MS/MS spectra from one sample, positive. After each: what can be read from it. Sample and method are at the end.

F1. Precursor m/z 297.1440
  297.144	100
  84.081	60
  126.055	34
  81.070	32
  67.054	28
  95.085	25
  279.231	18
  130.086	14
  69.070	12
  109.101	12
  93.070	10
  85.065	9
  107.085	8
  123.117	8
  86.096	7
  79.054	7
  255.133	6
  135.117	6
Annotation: Best ion formula, uncertain: C14H21N2O5+. Confidence 0.57. Retention 5.9 min.
Peak formulas, by exact mass: 67.054 C5H7+ | 69.070 C5H9+ | 79.054 C6H7+ | 81.070 C6H9+ | 84.081 C5H10N+ | 85.065 C5H9O+ | 86.096 C5H12N+ | 93.070 C7H9+ | 95.085 C7H11+ | 107.085 C8H11+ | 109.101 C8H13+ | 123.117 C9H15+ | 126.055 C6H8NO2+ | 130.086 C6H12NO2+ | 135.117 C10H15+ | 255.133 C12H19N2O4+ | 297.144 precursor
Chance of each structure for C14H20N2O5 [M+H]+: CC(=O)NC(CCCCn1ccc(=O)c(O)c1C)C(=O)O (in silico) (0.09) | CC(=O)NC(CCCCn1cc(O)c(=O)cc1C)C(=O)O (in silico) (0.04) | none of these (0.87)

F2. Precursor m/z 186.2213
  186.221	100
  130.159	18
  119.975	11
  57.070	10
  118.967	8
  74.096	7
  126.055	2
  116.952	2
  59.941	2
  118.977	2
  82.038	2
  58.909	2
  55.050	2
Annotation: Composition C12H28N+; not identified further. Class: Organonitrogen compounds. Confidence 1.00. Retention 6.0 min.
Peak formulas, by exact mass: 57.070 C4H9+ | 74.096 C4H12N+ | 130.159 C8H20N+ | 186.221 precursor

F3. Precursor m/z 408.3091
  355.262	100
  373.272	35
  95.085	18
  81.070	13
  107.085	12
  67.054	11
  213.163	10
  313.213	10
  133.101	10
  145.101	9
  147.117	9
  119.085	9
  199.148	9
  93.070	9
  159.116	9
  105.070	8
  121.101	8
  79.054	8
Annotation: Composition C24H42NO4+; not identified further. Class: Steroids and steroid derivatives. Confidence 1.00. Retention 6.0 min.
Peak formulas, by exact mass: 67.054 C5H7+ | 79.054 C6H7+ | 81.070 C6H9+ | 93.070 C7H9+ | 95.085 C7H11+ | 105.070 C8H9+ | 107.085 C8H11+ | 119.085 C9H11+ | 121.101 C9H13+ | 133.101 C10H13+ | 145.101 C11H13+ | 147.117 C11H15+ | 159.116 C12H15+ | 199.148 C15H19+ | 213.163 C16H21+ | 355.262 C24H35O2+ | 373.272 C24H37O3+
Chance of each structure for C24H38O4 [M+NH4]+: Apocholic acid, CC(CCC(=O)O)C1CCC2=C3CCC4CC(O)CCC4(C)C3CC(O)C21C (0.37) | 7alpha-hydroxy-3-oxo-5beta-cholan-24-oate, CC(CCC(=O)O)C1CCC2C3C(O)CC4CC(=O)CCC4(C)C3CCC12C (0.07) | none of these (0.56)

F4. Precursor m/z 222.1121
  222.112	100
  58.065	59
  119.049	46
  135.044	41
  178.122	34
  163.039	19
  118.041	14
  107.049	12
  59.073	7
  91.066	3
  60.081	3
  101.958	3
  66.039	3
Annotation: Composition C12H16NO3+; not identified further. Confidence 1.00. Retention 6.0 min.
Peak formulas, by exact mass: 58.065 C3H8N+ | 60.081 C3H10N+ | 107.049 C7H7O+ | 118.041 C8H6O+• | 119.049 C8H7O+ | 135.044 C8H7O2+ | 163.039 C9H7O3+ | 178.122 C11H16NO+ | 222.112 precursor

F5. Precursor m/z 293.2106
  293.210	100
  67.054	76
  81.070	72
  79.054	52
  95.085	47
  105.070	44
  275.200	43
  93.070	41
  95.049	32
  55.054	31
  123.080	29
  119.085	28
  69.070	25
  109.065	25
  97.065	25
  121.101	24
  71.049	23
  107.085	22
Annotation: Composition C18H29O3+; not identified further. Class: Fatty Acyls. Confidence 1.00. Retention 5.9 min.
Peak formulas, by exact mass: 55.054 C4H7+ | 67.054 C5H7+ | 69.070 C5H9+ | 71.049 C4H7O+ | 79.054 C6H7+ | 81.070 C6H9+ | 93.070 C7H9+ | 95.049 C6H7O+ | 95.085 C7H11+ | 97.065 C6H9O+ | 105.070 C8H9+ | 107.085 C8H11+ | 109.065 C7H9O+ | 119.085 C9H11+ | 121.101 C9H13+ | 123.080 C8H11O+ | 275.200 C18H27O2+ | 293.210 precursor

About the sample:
Species: Mus musculus
MS platform: Q Exactive
Preparation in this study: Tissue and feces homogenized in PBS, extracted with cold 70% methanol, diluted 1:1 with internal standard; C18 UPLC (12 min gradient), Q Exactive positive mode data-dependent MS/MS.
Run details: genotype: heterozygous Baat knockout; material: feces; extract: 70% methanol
Study: BAAT knockout mouse metabolome
